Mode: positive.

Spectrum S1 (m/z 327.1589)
strong (>30%): 137.060 [C8H9O2+ loss of C12H14O2] 163.075 [C10H11O2+ loss of C10H12O2] 133.065 [C9H9O+ loss of C11H14O3]
medium (5-30%): 131.049 [C9H7O+ loss of C11H16O3] 151.075 [C9H11O2+ loss of C11H12O2] 327.158 [precursor] 135.080 [C9H11O+ loss of C11H12O3] 295.132 [C19H19O3+ loss of CH4O] 291.158 121.065 [C8H9O+] 145.065 [C10H9O+ loss of C10H14O3] 81.070 [C6H9+] 175.076 [C11H11O2+ loss of C9H12O2] 107.085 [C8H11+] 95.086 [C7H11+] 291.195 273.148 [C17H21O3+ loss of C3H2O] 93.070 [C7H9+] 121.101 245.153 [C16H21O2+ loss of C4H2O2] 105.070 [C8H9+] 109.065 [C7H9O+]
What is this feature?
The ion is C20H23O4+. Confidence 1.00. tR 158 s.

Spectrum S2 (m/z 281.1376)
strong (>30%): 141.091 [C8H13O2+ loss of C7H8O3] 123.080 [C8H11O+ loss of C7H10O4] 81.034 [C5H5O+] 263.127 [C15H19O4+ loss of H2O]
medium (5-30%): 101.060 [C5H9O2+ loss of C10H12O3] 163.075 [C10H11O2+ loss of C5H10O3] 85.028 [C4H5O2+ loss of C11H16O3] 95.086 [C7H11+ loss of C8H10O5] 99.080 [C6H11O+ loss of C9H10O4] 81.070 [C6H9+] 145.065 [C10H9O+ loss of C5H12O4] 117.070 [C9H9+ loss of C6H12O5] 111.080 [C7H11O+ loss of C8H10O4] 151.075 [C9H11O2+ loss of C6H10O3] 245.117 [C15H17O3+ loss of 2 H2O] 165.055 [C9H9O3+ loss of C6H12O2] 85.065 [C5H9O+ loss of C10H12O4] 281.138 [precursor] 217.122 [C14H17O2+ loss of CH2O2 + H2O] 55.055 [C4H7+] 93.070 [C7H9+ loss of C8H12O5] 83.049 [C5H7O+ loss of C10H14O4]
Which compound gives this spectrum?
Ion C15H21O5+, likely [M+H]+ of C15H20O5; structure open. Confidence 0.90. tR 159 s.

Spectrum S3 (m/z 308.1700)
strong (>30%): 69.034 [C4H5O+] 101.060 [C5H9O2+] 119.070 [C5H11O3+ loss of C8H15NO4] 87.044 [C4H7O2+]
medium (5-30%): 59.050 [C3H7O+] 155.070 [C8H11O3+ loss of C5H15NO4] 173.081 [C8H13O4+ loss of C5H13NO3] 205.107 [C9H17O5+ loss of C4H9NO2] 187.096 [C9H15O4+ loss of C4H11NO3]
What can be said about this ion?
Ion C13H26NO7+, likely [M+NH4]+ of C13H22O7; structure open. Confidence 1.00. tR 159 s.
Candidates for C13H22O7 [M+NH4]+, with the chance of each: COC(=O)CC(C)OC(=O)CC(C)OC(=O)CC(C)O (0.46); none of these (0.54)

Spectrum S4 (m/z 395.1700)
strong (>30%): 313.143 [C19H21O4+ loss of CH6O4] 359.149 [C20H23O6+ loss of 2 H2O] 295.133 [C19H19O3+ loss of CH8O5]
medium (5-30%): 377.158 [C20H25O7+ loss of H2O] 341.139 [C20H21O5+ loss of 3 H2O] 95.086 [C7H11+] 137.060 [C8H9O2+] 267.138 [C18H19O2+ loss of C2H8O6] 314.146 107.086 [C8H11+] 93.070 [C7H9+] 109.065 [C7H9O+] 323.128 [C20H19O4+ loss of H8O4] 331.154 [C19H23O5+ loss of CH2O2 + H2O] 133.101 95.049 [C6H7O+] 119.085 [C9H11+] 99.044 [C5H7O2+] 145.101 135.081 [C9H11O+] 125.096 [C8H13O+] 123.080 [C8H11O+]
Annotation?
Ion C20H27O8+, likely [M+H]+ of C20H26O8; structure open. Confidence 0.99. tR 160 s.

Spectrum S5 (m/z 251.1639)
strong (>30%): 251.164 [precursor] 233.154 [C15H21O2+ loss of H2O] 145.101 233.118 215.143 [C15H19O+ loss of 2 H2O]
medium (5-30%): 205.122 [C13H17O2+ loss of C2H6O] 121.101 105.070 [C8H9+ loss of C7H14O3] 81.070 [C6H9+ loss of C9H14O3] 173.133 [C13H17+ loss of C2H6O3] 119.086 [C9H11+ loss of C6H12O3] 95.085 [C7H11+ loss of C8H12O3] 93.070 [C7H9+ loss of C8H14O3] 187.148 [C14H19+ loss of CH2O2 + H2O] 109.101 [C8H13+ loss of C7H10O3] 147.117 107.085 [C8H11+ loss of C7H12O3] 133.101 159.117 205.159 [C14H21O+ loss of CH2O2] 191.106 [C12H15O2+ loss of C3H8O] 85.065 [C5H9O+ loss of C10H14O2]
What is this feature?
The ion is C15H23O3+. Confidence 1.00. tR 160 s.

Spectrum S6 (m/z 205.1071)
strong (>30%): 59.050 [C3H7O+ loss of C6H10O4] 87.044 [C4H7O2+ loss of C5H10O3] 101.060 [C5H9O2+ loss of C4H8O3] 119.070 [C5H11O3+ loss of C4H6O2]
medium (5-30%): 69.034 [C4H5O+ loss of C5H12O4] 145.101 159.117 145.065 105.055 [C4H9O3+ loss of C5H8O2]
weak (<5%): 131.086 187.149 105.070 [C8H9+ loss of CH8O5] 117.070
What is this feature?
Ion C9H17O5+, likely [M+H]+ of C9H16O5; structure open. Confidence 0.96. tR 160 s.
Candidates for C9H16O5 [M+H]+, with the chance of each: [(2R)-4-methoxy-4-oxobutan-2-yl] (3R)-3-hydroxybutanoate, COC(=O)CC(C)OC(=O)CC(C)O (in silico) (0.11); none of these (0.89)

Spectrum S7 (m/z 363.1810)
strong (>30%): 317.175 [C19H25O4+ loss of CH2O2]
medium (5-30%): 299.163 [C19H23O3+ loss of CH2O2 + H2O] 109.101 [C8H13+] 345.169 [C20H25O5+ loss of H2O] 363.180 [precursor] 318.178 281.153 [C19H21O2+ loss of CH6O4] 271.169 [C18H23O2+ loss of C2H4O4] 235.097 [C13H15O4+ loss of C7H12O2] 261.112 [C15H17O4+ loss of C5H10O2] 243.174 [C17H23O+ loss of C3H4O5] 69.034 [C4H5O+] 95.086 [C7H11+] 253.159 [C18H21O+ loss of C2H6O5] 81.070 [C6H9+] 289.179 [C18H25O3+ loss of C2H2O3] 107.086 [C8H11+] 327.158 [C20H23O4+ loss of 2 H2O]
weak (<5%): 93.070 [C7H9+] 257.154 [C17H21O2+ loss of C3H6O4]
What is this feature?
The ion is C20H27O6+. Confidence 1.00. tR 161 s.

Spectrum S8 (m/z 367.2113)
strong (>30%): 331.190 [C20H27O4+ loss of 2 H2O] 285.185 [C19H25O2+ loss of CH6O4] 303.195 [C19H27O3+ loss of CH2O2 + H2O] 349.201 [C20H29O5+ loss of H2O] 367.210 [precursor] 267.174 [C19H23O+ loss of CH8O5] 107.086 [C8H11+] 95.086 [C7H11+] 257.190 [C18H25O+ loss of C2H6O5] 109.101 [C8H13+] 313.179 [C20H25O3+ loss of 3 H2O] 81.070 [C6H9+] 133.101 99.044 [C5H7O2+] 121.101
medium (5-30%): 159.117 321.206 [C19H29O4+ loss of CH2O2] 119.085 [C9H11+] 167.107 [C10H15O2+] 145.101 93.070 [C7H9+] 135.080 [C9H11O+]
Which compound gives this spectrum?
The ion is C20H31O6+. Confidence 1.00. tR 161 s.

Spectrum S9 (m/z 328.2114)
strong (>30%): 247.169 [C16H23O2+ loss of CH7NO3] 229.159 [C16H21O+ loss of CH9NO4] 293.174 [C17H25O4+ loss of H2O + NH3] 275.164 [C17H23O3+ loss of 2 H2O + NH3] 211.148 [C16H19+ loss of CH11NO5]
medium (5-30%): 173.096 [C12H13O+ loss of C5H17NO4] 257.154 [C17H21O2+ loss of H9NO3] 187.148 [C14H19+ loss of C3H11NO5] 119.086 [C9H11+] 248.173 81.070 [C6H9+] 189.128 99.044 [C5H7O2+] 137.060 [C8H9O2+ loss of C9H21NO3] 95.086 [C7H11+] 171.117 [C13H15+ loss of C4H15NO5] 230.162 107.086 [C8H11+] 159.081 [C11H11O+ loss of C6H19NO4] 187.112 93.070 [C7H9+] 145.101
Annotation?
Ion C17H30NO5+, likely [M+NH4]+ of C17H26O5; structure open. Confidence 0.99. tR 162 s.

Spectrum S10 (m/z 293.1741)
strong (>30%): 107.049 [C7H7O+ loss of C10H18O3] 229.159 [C16H21O+ loss of CH2O2 + H2O] 293.174 [precursor] 247.169 [C16H23O2+ loss of CH2O2] 275.164 [C17H23O3+ loss of H2O] 147.080 [C10H11O+ loss of C7H14O3] 211.148 [C16H19+ loss of CH6O4]
medium (5-30%): 257.153 [C17H21O2+ loss of 2 H2O] 119.086 [C9H11+ loss of C8H14O4] 159.117 121.101 95.086 [C7H11+ loss of C10H14O4] 187.148 [C14H19+ loss of C3H6O4] 81.070 [C6H9+] 121.065 [C8H9O+ loss of C9H16O3] 173.096 [C12H13O+ loss of C5H12O3] 107.086 [C8H11+ loss of C9H14O4] 93.070 [C7H9+] 105.070 [C8H9+ loss of C9H16O4] 201.164 [C15H21+ loss of C2H4O4] 109.101 [C8H13+ loss of C9H12O4] 171.117 [C13H15+ loss of C4H10O4]
What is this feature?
The ion is C17H25O4+. Confidence 1.00. Co-elutes with S9, which gives this ion as a fragment: possibly formed in the source. tR 162 s.

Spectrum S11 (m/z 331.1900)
strong (>30%): 331.189 [precursor] 285.184 [C19H25O2+ loss of CH2O2] 267.173
medium (5-30%): 313.177 225.128 [C16H17O+ loss of C4H10O3] 147.080 [C10H11O+ loss of C10H16O3] 95.086 [C7H11+] 257.190 [C18H25O+ loss of C2H2O3] 144.044 107.086 [C8H11+] 109.101 [C8H13+] 81.070 [C6H9+] 159.117 197.133 [C15H17+ loss of C5H10O4] 149.096 [C10H13O+ loss of C10H14O3] 203.107 [C13H15O2+ loss of C7H12O2] 133.101 119.086 [C9H11+] 163.075 [C10H11O2+ loss of C10H16O2] 135.080 [C9H11O+ loss of C11H16O3] 239.180 [C18H23+ loss of C2H4O4] 93.070 [C7H9+]
Annotation?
The ion is C20H27O4+. Confidence 1.00. May be an in-source fragment of S8. tR 162 s.

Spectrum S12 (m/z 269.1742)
strong (>30%): 205.159 [C14H21O+ loss of CH2O2 + H2O] 85.065 [C5H9O+ loss of C10H16O3] 147.117 187.148 [C14H19+ loss of CH6O4] 233.154 [C15H21O2+ loss of 2 H2O]
medium (5-30%): 251.163 161.132 [C12H17+ loss of C3H8O4] 163.148 [C12H19+ loss of C3H6O4] 145.101 173.133 [C13H17+ loss of C2H8O4] 95.085 [C7H11+ loss of C8H14O4] 107.086 [C8H11+ loss of C7H14O4] 191.143 [C13H19O+ loss of C2H6O3] 121.101 133.101 135.117 [C10H15+ loss of C5H10O4] 81.070 [C6H9+ loss of C9H16O4] 105.070 [C8H9+ loss of C7H16O4] 131.086 119.086 [C9H11+ loss of C6H14O4] 163.112 [C11H15O+ loss of C4H10O3] 209.154 [C13H21O2+ loss of C2H4O2]
Best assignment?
Ion C15H25O4+, likely [M+H]+ of C15H24O4; structure open. Confidence 0.73. tR 163 s.

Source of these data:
Source given for the study: environmental samples
MS platform: Q Exactive
Preparation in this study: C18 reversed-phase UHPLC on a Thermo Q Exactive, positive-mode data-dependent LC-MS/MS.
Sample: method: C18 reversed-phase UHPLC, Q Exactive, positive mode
Title: EMP 500 Metabolomics
Repository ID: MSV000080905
